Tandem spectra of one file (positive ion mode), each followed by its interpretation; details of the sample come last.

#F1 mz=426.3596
426.3593|100 C25H48NO4+ (precursor), 85.0270|13, 367.2844|3 C22H39O4+ loss of C3H9N, 424.3446|2, 144.1025|2 C7H14NO2+, 265.2532|1 C18H33O+ loss of C7H15NO3
Call: [M+H]+ of CAR 18:1, C25H47NO4 (rule-based lipid annotation). Retention time: 8.2 min.

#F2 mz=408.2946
136.0422|100 C4H10NO2S+, 408.2939|71 C24H42NO2S+ (precursor), 81.0684|52, 149.1329|38 C11H17+, 121.0999|30, 123.1164|25 C9H15+, 135.1159|22 C10H15+, 95.0848|21 C7H11+, 137.1325|19 C10H17+, 109.1002|18 C8H13+, 126.0201|14, 273.2572|13 C20H33+ loss of C4H9NO2S, 205.1966|13, 107.0842|13
Call: Likely formula C24H41NO2S ([M+H]+, ion C24H42NO2S+). Likely class: Prenol lipids. Retention time: 8.2 min.
Chance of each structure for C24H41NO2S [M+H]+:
  COC(=O)C(N)CSCC=C(C)CCC=C(C)CCC=C(C)CCC=C(C)C: 0.33
  COC(=O)C(CS)NCC=C(C)CCC=C(C)CCC=C(C)CCC=C(C)C: 0.05
  COC(=O)C(N)CSC(C=C(C)CCC=C(C)C)CC=C(C)CCC=C(C)C: 0.03
  other: 0.59

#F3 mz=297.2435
279.2331|100 C18H31O2+ loss of H2O, 297.2414|32 C18H33O3+ (precursor), 109.1004|16 C8H13+ loss of C10H20O3, 99.0779|16, 147.1169|15 C11H15+ loss of C7H18O3, 261.2247|12, 280.2392|11, 163.1116|10 C11H15O+ loss of C7H18O2, 165.1280|10 C11H17O+ loss of C7H16O2, 263.1307|10, 95.0862|9 C7H11+, 149.1328|9 C11H17+ loss of C7H16O3, 81.0670|8, 163.1520|7
Call: Likely formula C18H32O3 ([M+H]+, ion C18H33O3+). Likely class: Fatty Acyls. Retention time: 8.3 min.

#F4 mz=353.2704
261.2222|100 C18H29O+ loss of C3H8O3, 353.2720|94 C21H37O4+ (precursor), 335.2604|24, 262.2294|18, 243.2120|17 C18H27+ loss of C3H10O4, 109.0994|16, 123.1162|15 C9H15+, 81.0684|14, 163.1470|13 C12H19+ loss of C9H18O4, 95.0840|11, 279.2330|10 C18H31O2+ loss of C3H6O2, 145.0998|9, 147.1182|9, 121.0991|8
Call: Level 3: C21H36O4 | [M+H]+ | MG 18:3 or isomer. (monoacylglycerol). Retention time: 8.5 min.

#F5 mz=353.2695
353.2694|100 C21H37O4+ (precursor), 261.2217|89 C18H29O+ loss of C3H8O3, 335.2602|25, 243.2113|21 C18H27+ loss of C3H10O4, 279.2348|15, 135.1158|15 C10H15+, 121.1005|14 C9H13+, 262.2255|13, 109.0999|11, 149.1326|11 C11H17+, 95.0847|11 C7H11+, 163.1490|10, 123.1171|10 C9H15+, 173.1340|9
Call: Likely formula C21H36O4 ([M+H]+, ion C21H37O4+). Retention time: 8.5 min.

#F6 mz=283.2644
265.2534|100 C18H33O+ loss of H2O, 247.2425|66 C18H31+ loss of 2 H2O, 283.2643|45 C18H35O2+ (precursor), 135.1167|41 C10H15+ loss of C8H20O2, 153.1270|34 C10H17O+ loss of C8H18O, 83.0838|34, 97.0995|29, 121.1002|27 C9H13+ loss of C9H22O2, 139.1113|26 C9H15O+ loss of C9H20O, 85.1000|25, 149.1320|24 C11H17+ loss of C7H18O2, 163.1485|21, 95.0839|20, 266.2600|20
Call: Ion formula C18H35O2+; adduct and structure open. Retention time: 8.6 min.

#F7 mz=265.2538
265.2528|100 C18H33O+ (precursor), 247.2433|27 C18H31+ loss of H2O, 111.1165|13 C8H15+ loss of C10H18O, 248.2475|9, 111.0788|9, 149.1308|8, 135.1175|8 C10H15+ loss of C8H18O, 121.0997|7, 83.0839|6, 81.0678|5, 109.1013|4 C8H13+ loss of C10H20O, 97.0632|4, 123.1141|4, 95.0844|4 C7H11+ loss of C11H22O
Call: Ion formula C18H33O+; adduct and structure open. Retention time: 8.6 min.

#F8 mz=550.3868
550.3876|100 C28H57NO7P+ (precursor), 184.0738|82 C5H15NO4P+, 104.1060|24 C5H14NO+, 124.9991|8 C2H6O4P+, 367.3233|5, 547.3583|5, 258.1083|5 C8H21NO6P+, 185.0778|4, 166.0647|4 C12H8N+, 532.3773|4 C28H55NO6P+ loss of H2O
Call: lysophosphatidylcholine; LPC 20:1; C28H56NO7P; [M+H]+. Retention time: 8.8 min.

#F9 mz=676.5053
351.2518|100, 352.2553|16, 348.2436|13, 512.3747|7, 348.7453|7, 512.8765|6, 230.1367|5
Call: Not annotated. Retention time: 8.8 min.

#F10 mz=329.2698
237.2219|100 C16H29O+ loss of C3H8O3, 311.2591|50 C19H35O3+ loss of H2O, 219.2114|34 C16H27+ loss of C3H10O4, 329.2694|27 C19H37O4+ (precursor), 238.2254|20, 121.1001|15 C9H13+, 255.2331|14 C16H31O2+ loss of C3H6O2, 312.2624|13, 135.1160|13 C10H15+ loss of C9H22O4, 81.0676|8, 149.1319|8 C11H17+ loss of C8H20O4, 83.0840|7, 97.0996|7, 95.0843|7
Call: Ion formula C19H37O4+; adduct and structure open. Retention time: 8.9 min.

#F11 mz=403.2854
403.2846|100 C25H39O4+ (precursor), 311.2368|35 C22H31O+ loss of C3H8O3, 293.2273|25 C22H29+ loss of C3H10O4, 401.2681|19, 145.1012|15 C11H13+, 119.0858|15 C9H11+, 131.0851|12 C10H11+, 161.1346|10, 109.0993|10, 401.3854|10, 133.0972|9, 121.1009|9 C9H13+, 269.2336|9, 135.1170|9 C10H15+
Call: Ion formula C25H39O4+; adduct and structure open. Retention time: 9.0 min.

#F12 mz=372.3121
263.2382|100 C18H31O+ loss of C3H11NO3, 245.2269|52 C18H29+ loss of C3H13NO4, 337.2744|34 C21H37O3+ loss of H2O + NH3, 264.2421|21, 95.0852|19 C7H11+, 123.1165|15 C9H15+, 109.0999|13, 355.2850|12, 81.0677|10, 137.1320|10 C10H17+, 151.1476|10 C11H19+, 246.2287|9, 133.1012|9 C10H13+, 356.2876|8
Call: Tentative: MG 18:2 (C21H38O4, [M+NH4]+). Compound class: monoacylglycerol. Retention time: 9.2 min.

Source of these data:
Species: Mus musculus
Mass spectrometer: maXis
Run details: strain: C57Bl/6; method: reverse phase C18, ESI positive, maXis Impact HD; treatment: high-fat diet; genotype: Iga knockout; material: feces; health: obese no IgA; antibiotics: none; extract: ethanol-water (9:1); time: 6 months
Project: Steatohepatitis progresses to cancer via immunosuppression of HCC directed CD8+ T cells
